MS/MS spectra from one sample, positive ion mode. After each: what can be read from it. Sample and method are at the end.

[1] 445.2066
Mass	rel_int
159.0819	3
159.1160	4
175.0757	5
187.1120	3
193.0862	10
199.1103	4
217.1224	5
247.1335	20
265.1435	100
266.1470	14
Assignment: [M+H]+ of C21H32O10; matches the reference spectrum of C1(OC2CC3(C)COC(C)(C2)C3(O)C=CC(C)=CC(=O)O)OC(CO)C(O)C(O)C1O. Regioisomers cannot be ruled out by MS2. Observed at 2.3 min.
Annotated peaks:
- m/z 159.1160 C12H15+
- m/z 175.0757 C11H11O2+
- m/z 187.1120 C13H15O+
- m/z 193.0862 C11H13O3+
- m/z 217.1224 C14H17O2+
- m/z 247.1335 C15H19O3+
- m/z 265.1435 C15H21O4+

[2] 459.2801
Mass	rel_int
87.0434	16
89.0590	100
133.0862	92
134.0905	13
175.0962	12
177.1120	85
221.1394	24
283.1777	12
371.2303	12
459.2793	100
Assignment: decaethylene glycol, OCCOCCOCCOCCOCCOCCOCCOCCOCCOCCO; C20H42O11, [M+H]+. No standard was run. Class: Organooxygen compounds. Observed at 2.5 min.
Structure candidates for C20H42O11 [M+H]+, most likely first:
- 0.91 decaethylene glycol, OCCOCCOCCOCCOCCOCCOCCOCCOCCOCCO
- 0.09 none of these
Annotated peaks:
- m/z 87.0434 C4H7O2+
- m/z 89.0590 C4H9O2+ (piece *CCOCCO)
- m/z 175.0962 C8H15O4+
- m/z 459.2793 C20H43O11+ precursor

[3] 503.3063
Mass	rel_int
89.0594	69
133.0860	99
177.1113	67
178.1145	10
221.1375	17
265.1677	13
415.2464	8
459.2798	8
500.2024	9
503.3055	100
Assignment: undecaethylene glycol, OCCOCCOCCOCCOCCOCCOCCOCCOCCOCCOCCO; C22H46O12, [M+H]+. No standard was run. Observed at 2.6 min.
Structure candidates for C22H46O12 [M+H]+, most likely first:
- 0.93 undecaethylene glycol, OCCOCCOCCOCCOCCOCCOCCOCCOCCOCCOCCO
- 0.07 none of these
Annotated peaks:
- m/z 89.0594 C4H9O2+ (piece *CCOCCO)
- m/z 221.1375 C10H21O5+ (piece *CCOCCOCCOCCOCCO)
- m/z 459.2798 C20H43O11+ (loss of C2H4O)
- m/z 503.3055 C22H47O12+ precursor

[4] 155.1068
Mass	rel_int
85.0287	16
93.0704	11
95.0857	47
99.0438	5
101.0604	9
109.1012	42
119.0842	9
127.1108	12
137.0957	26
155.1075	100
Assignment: Ion formula C9H15O2+; adduct and structure open. Observed at 3.4 min.
Annotated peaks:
- m/z 85.0287 C4H5O2+ (loss of C5H10)
- m/z 93.0704 C7H9+ (loss of C2H6O2)
- m/z 95.0857 C7H11+ (loss of C2H4O2)
- m/z 99.0438 C5H7O2+ (loss of C4H8)
- m/z 101.0604 C5H9O2+ (loss of C4H6)
- m/z 109.1012 C8H13+ (loss of CH2O2)
- m/z 127.1108 C8H15O+ (loss of CO)
- m/z 137.0957 C9H13O+ (loss of H2O)
- m/z 155.1075 C9H15O2+ precursor

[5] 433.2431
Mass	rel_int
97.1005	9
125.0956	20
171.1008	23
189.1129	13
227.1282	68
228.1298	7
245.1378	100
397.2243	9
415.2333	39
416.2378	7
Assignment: Best ion formula, uncertain: C21H37O9+. Observed at 4.1 min.
Annotated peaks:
- m/z 97.1005 C7H13+
- m/z 125.0956 C8H13O+
- m/z 171.1008 C9H15O3+
- m/z 227.1282 C12H19O4+
- m/z 245.1378 C12H21O5+
- m/z 415.2333 C21H35O8+ (loss of H2O)

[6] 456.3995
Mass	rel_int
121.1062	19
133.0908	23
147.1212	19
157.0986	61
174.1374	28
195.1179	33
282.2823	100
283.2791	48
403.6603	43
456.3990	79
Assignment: Not annotated. Observed at 5.7 min.

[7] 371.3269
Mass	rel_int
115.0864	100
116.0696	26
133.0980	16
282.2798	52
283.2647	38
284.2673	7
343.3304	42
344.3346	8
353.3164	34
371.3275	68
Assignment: Ion formula C21H43N2O3+; adduct and structure open. Observed at 6.3 min.
Annotated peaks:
- m/z 115.0864 C5H11N2O+
- m/z 116.0696 C5H10NO2+
- m/z 282.2798 C18H36NO+ (loss of C3H7NO2)
- m/z 343.3304 C20H43N2O2+ (loss of CO)
- m/z 353.3164 C21H41N2O2+ (loss of H2O)
- m/z 371.3275 C21H43N2O3+ precursor

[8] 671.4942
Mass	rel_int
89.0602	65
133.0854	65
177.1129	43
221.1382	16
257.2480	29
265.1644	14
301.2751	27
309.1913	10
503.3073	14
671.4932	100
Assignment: C34H71O12+; most likely C34H70O12 as [M+H]+. No structure assigned. Class: Organooxygen compounds. Observed at 6.4 min.
Structure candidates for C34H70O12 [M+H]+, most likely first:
- 0.45 CCCCCCCCCCCCOCCOCCOCCOCCOCCOCCOCCOCCOCCOCCOCCO
- 0.55 none of these
Annotated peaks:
- m/z 89.0602 C4H9O2+
- m/z 221.1382 C10H21O5+
- m/z 257.2480 C16H33O2+
- m/z 265.1644 C12H25O6+
- m/z 309.1913 C14H29O7+
- m/z 503.3073 C22H47O12+
- m/z 671.4932 C34H71O12+ precursor

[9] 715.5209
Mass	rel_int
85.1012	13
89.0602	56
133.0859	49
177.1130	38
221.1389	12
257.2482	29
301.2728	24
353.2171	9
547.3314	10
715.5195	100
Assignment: C36H75O13+; most likely C36H74O13 as [M+H]+. No structure assigned. Observed at 6.4 min.
Structure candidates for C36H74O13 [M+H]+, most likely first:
- 0.30 CCCCCCCCCCCCOCCOCCOCCOCCOCCOCCOCCOCCOCCOCCOCCOCCO
- 0.70 none of these
Annotated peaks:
- m/z 85.1012 C6H13+
- m/z 89.0602 C4H9O2+
- m/z 221.1389 C10H21O5+
- m/z 257.2482 C16H33O2+
- m/z 301.2728 C18H37O3+
- m/z 353.2171 C16H33O8+
- m/z 547.3314 C24H51O13+
- m/z 715.5195 C36H75O13+ precursor

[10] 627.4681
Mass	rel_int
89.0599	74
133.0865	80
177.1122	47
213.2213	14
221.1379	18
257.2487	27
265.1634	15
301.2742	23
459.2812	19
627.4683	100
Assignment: C32H67O11+; most likely C32H66O11 as [M+H]+. No structure assigned. Observed at 6.4 min.
Structure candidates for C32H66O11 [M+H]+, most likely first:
- 0.46 CCCCCCCCCCCCOCCOCCOCCOCCOCCOCCOCCOCCOCCOCCO
- 0.54 none of these
Annotated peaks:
- m/z 89.0599 C4H9O2+
- m/z 213.2213 C14H29O+
- m/z 221.1379 C10H21O5+
- m/z 265.1634 C12H25O6+
- m/z 301.2742 C18H37O3+
- m/z 459.2812 C20H43O11+
- m/z 627.4683 C32H67O11+ precursor

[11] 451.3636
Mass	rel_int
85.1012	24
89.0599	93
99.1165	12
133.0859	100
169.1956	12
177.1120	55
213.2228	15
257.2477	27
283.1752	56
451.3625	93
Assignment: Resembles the [M+H]+ spectrum of Laureth-5 (CCCCCCCCCCCCOCCOCCOCCOCCOCCO, m/z 407.3367); the precursor differs by +C2H4O. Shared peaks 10, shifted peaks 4. Formula C24H50O7, [M+H]+. The formula is firmer than the structure. Observed at 6.4 min.
Annotated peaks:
- m/z 85.1012 C6H13+
- m/z 99.1165 C7H15+
- m/z 169.1956 C12H25+
- m/z 283.1752 C12H27O7+
- m/z 451.3625 C24H51O7+ precursor

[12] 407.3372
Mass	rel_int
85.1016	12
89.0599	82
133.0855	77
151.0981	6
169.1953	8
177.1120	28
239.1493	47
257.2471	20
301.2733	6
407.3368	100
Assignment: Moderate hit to Laureth-5, CCCCCCCCCCCCOCCOCCOCCOCCOCCO; C22H46O6 as [M+H]+. The formula is firmer than the structure. The spectrum does not place double bonds or branches. Observed at 6.5 min.
Annotated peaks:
- m/z 85.1016 C6H13+
- m/z 169.1953 C12H25+
- m/z 239.1493 C10H23O6+
- m/z 407.3368 C22H47O6+ precursor

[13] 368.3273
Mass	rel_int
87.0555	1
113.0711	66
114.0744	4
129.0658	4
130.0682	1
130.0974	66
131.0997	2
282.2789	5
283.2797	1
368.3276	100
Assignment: C21H42N3O2+; most likely C21H41N3O2 as [M+H]+. No structure assigned. Observed at 6.5 min.
Structure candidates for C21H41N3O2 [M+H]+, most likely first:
- 0.24 CCCCCCCCCCCCCCCC(=O)NCCN1CCNC1=O (in silico)
- 0.76 none of these
Annotated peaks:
- m/z 113.0711 C5H9N2O+
- m/z 129.0658 C5H9N2O2+
- m/z 130.0974 C5H12N3O+
- m/z 282.2789 C18H36NO+ (loss of C3H6N2O)
- m/z 368.3276 C21H42N3O2+ precursor

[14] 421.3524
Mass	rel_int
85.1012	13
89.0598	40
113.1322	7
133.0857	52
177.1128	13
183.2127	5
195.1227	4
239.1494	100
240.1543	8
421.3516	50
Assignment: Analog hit: Laureth-5 | CCCCCCCCCCCCOCCOCCOCCOCCOCCO | [M+H]+ | delta +14.0157 | +CH2. (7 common, 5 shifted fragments) Formula C23H48O6, [M+H]+. Likely change: one more CH2 (methylated form or homolog). The scaffold is a hypothesis. Observed at 6.6 min.
Annotated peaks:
- m/z 85.1012 C6H13+
- m/z 113.1322 C8H17+
- m/z 195.1227 C8H19O5+
- m/z 239.1494 C10H23O6+
- m/z 421.3516 C23H49O6+ precursor

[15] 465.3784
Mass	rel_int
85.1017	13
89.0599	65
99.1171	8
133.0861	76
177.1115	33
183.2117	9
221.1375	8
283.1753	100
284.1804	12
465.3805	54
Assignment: C25H53O7+; most likely C25H52O7 as [M+H]+. No structure assigned. Observed at 6.6 min.
Structure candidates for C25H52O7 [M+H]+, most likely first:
- 0.34 CCCCCCCCCCCCCOCCOCCOCCOCCOCCOCCO
- 0.13 CC(C)CCCCCCCCCCOCCOCCOCCOCCOCCOCCO
- 0.53 none of these
Annotated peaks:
- m/z 85.1017 C6H13+
- m/z 99.1171 C7H15+
- m/z 283.1753 C12H27O7+
- m/z 465.3805 C25H53O7+ precursor

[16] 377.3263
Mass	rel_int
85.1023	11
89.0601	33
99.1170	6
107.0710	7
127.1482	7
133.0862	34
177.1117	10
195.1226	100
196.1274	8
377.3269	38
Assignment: Ion formula C21H45O5+; adduct and structure open. Observed at 6.6 min.
Annotated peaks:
- m/z 99.1170 C7H15+
- m/z 107.0710 C4H11O3+
- m/z 127.1482 C9H19+
- m/z 195.1226 C8H19O5+
- m/z 377.3269 C21H45O5+ precursor

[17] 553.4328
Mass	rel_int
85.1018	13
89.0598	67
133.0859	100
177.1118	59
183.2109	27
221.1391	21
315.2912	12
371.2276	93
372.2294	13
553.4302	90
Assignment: C29H61O9+; most likely C29H60O9 as [M+H]+. No structure assigned. Observed at 6.6 min.
Structure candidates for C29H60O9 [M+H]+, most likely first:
- 0.36 CCCCCCCCCCCCCOCCOCCOCCOCCOCCOCCOCCOCCO
- 0.05 CC(C)CCCCCCCCCCOCCOCCOCCOCCOCCOCCOCCOCCO
- 0.59 none of these
Annotated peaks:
- m/z 85.1018 C6H13+
- m/z 89.0598 C4H9O2+
- m/z 183.2109 C13H27+
- m/z 371.2276 C16H35O9+
- m/z 553.4302 C29H61O9+ precursor

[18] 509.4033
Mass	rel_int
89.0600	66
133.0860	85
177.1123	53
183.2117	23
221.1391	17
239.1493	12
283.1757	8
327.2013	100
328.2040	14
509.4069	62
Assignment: C27H57O8+; most likely C27H56O8 as [M+H]+. No structure assigned. Observed at 6.7 min.
Structure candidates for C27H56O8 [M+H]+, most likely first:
- 0.27 CCCCCCCCCCCCCOCCOCCOCCOCCOCCOCCOCCO
- 0.11 CC(C)CCCCCCCCCCOCCOCCOCCOCCOCCOCCOCCO
- 0.62 none of these
Annotated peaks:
- m/z 239.1493 C10H23O6+
- m/z 283.1757 C12H27O7+
- m/z 327.2013 C14H31O8+
- m/z 509.4069 C27H57O8+ precursor

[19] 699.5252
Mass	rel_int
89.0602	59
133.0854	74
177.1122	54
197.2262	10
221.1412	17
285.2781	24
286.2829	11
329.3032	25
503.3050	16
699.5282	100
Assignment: C36H75O12+; most likely C36H74O12 as [M+H]+. No structure assigned. Class: Organooxygen compounds. Observed at 7.0 min.
Structure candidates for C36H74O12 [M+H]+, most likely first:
- 0.47 CCCCCCCCCCCCCCOCCOCCOCCOCCOCCOCCOCCOCCOCCOCCOCCO
- 0.53 none of these
Annotated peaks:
- m/z 89.0602 C4H9O2+
- m/z 197.2262 C14H29+
- m/z 285.2781 C18H37O2+
- m/z 329.3032 C20H41O3+
- m/z 503.3050 C22H47O12+
- m/z 699.5282 C36H75O12+ precursor

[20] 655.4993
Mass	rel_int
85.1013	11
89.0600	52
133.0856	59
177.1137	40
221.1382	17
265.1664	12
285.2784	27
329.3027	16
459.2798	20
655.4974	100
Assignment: C34H71O11+; most likely C34H70O11 as [M+H]+. No structure assigned. Observed at 7.1 min.
Structure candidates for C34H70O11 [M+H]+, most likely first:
- 0.47 CCCCCCCCCCCCCCOCCOCCOCCOCCOCCOCCOCCOCCOCCOCCO
- 0.53 none of these
Annotated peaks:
- m/z 85.1013 C6H13+
- m/z 89.0600 C4H9O2+
- m/z 221.1382 C10H21O5+
- m/z 285.2784 C18H37O2+
- m/z 459.2798 C20H43O11+
- m/z 655.4974 C34H71O11+ precursor

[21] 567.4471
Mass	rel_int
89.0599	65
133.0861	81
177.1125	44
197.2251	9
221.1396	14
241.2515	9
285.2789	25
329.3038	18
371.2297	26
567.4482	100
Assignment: C30H63O9+; most likely C30H62O9 as [M+H]+. No structure assigned. Observed at 7.1 min.
Structure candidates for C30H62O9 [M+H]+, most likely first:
- 0.49 CCCCCCCCCCCCCCOCCOCCOCCOCCOCCOCCOCCOCCO
- 0.51 none of these
Annotated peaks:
- m/z 89.0599 C4H9O2+
- m/z 197.2251 C14H29+
- m/z 241.2515 C16H33O+
- m/z 285.2789 C18H37O2+
- m/z 329.3038 C20H41O3+
- m/z 567.4482 C30H63O9+ precursor

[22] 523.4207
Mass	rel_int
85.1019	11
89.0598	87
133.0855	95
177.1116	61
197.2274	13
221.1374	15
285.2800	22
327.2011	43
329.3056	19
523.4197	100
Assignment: C28H59O8+; most likely C28H58O8 as [M+H]+. No structure assigned. Observed at 7.1 min.
Structure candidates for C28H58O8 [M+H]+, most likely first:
- 0.45 CCCCCCCCCCCCCCOCCOCCOCCOCCOCCOCCOCCO
- 0.55 none of these
Annotated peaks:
- m/z 85.1019 C6H13+
- m/z 327.2011 C14H31O8+
- m/z 329.3056 C20H41O3+
- m/z 523.4197 C28H59O8+ precursor

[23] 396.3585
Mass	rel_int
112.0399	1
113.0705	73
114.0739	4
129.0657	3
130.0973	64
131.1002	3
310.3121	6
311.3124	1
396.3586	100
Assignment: C23H46N3O2+; most likely C23H45N3O2 as [M+H]+. No structure assigned. Observed at 7.1 min.
Structure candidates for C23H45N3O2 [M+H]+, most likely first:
- 0.20 CCCCCCCCCCCCCCCCCC(=O)NCCN1CCNC1=O (in silico)
- 0.80 none of these
Annotated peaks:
- m/z 113.0705 C5H9N2O+
- m/z 130.0973 C5H12N3O+
- m/z 396.3586 C23H46N3O2+ precursor

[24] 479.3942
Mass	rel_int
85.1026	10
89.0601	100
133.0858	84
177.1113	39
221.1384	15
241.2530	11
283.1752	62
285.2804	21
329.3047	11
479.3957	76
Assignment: C26H55O7+; most likely C26H54O7 as [M+H]+. No structure assigned. Observed at 7.2 min.
Structure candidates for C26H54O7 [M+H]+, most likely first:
- 0.47 3,6,9,12,15,18-Hexaoxadotriacontan-1-ol, CCCCCCCCCCCCCCOCCOCCOCCOCCOCCOCCO
- 0.53 none of these
Annotated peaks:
- m/z 241.2530 C16H33O+
- m/z 283.1752 C12H27O7+
- m/z 329.3047 C20H41O3+
- m/z 479.3957 C26H55O7+ precursor

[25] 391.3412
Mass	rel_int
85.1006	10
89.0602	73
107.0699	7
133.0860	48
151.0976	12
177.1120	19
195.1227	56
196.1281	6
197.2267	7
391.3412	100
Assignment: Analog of 3,6,9,12-Tetraoxatetracosan-1-ol (CCCCCCCCCCCCOCCOCCOCCOCCO); mass difference +28.0313, +C2H4. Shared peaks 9, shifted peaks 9. Likely C22H46O5, observed as [M+H]+. The formula is firmer than the structure. Observed at 7.2 min.
Annotated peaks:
- m/z 85.1006 C6H13+
- m/z 107.0699 C4H11O3+
- m/z 195.1227 C8H19O5+
- m/z 197.2267 C14H29+
- m/z 391.3412 C22H47O5+ precursor

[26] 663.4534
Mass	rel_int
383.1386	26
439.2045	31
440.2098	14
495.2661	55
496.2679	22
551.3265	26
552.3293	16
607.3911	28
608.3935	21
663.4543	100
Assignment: Putatively Tris(2,4-di-tert-butylphenyl)phosphate (C42H63O4P, [M+H]+): CC(C)(C)c1ccc(OP(=O)(Oc2ccc(C(C)(C)C)cc2C(C)(C)C)Oc2ccc(C(C)(C)C)cc2C(C)(C)C)c(C(C)(C)C)c1. Observed at 10.0 min.
Annotated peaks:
- m/z 383.1386 C22H24O4P+
- m/z 439.2045 C26H32O4P+
- m/z 495.2661 C30H40O4P+
- m/z 551.3265 C34H48O4P+
- m/z 607.3911 C38H56O4P+ (loss of C4H8)
- m/z 663.4543 C42H64O4P+ precursor
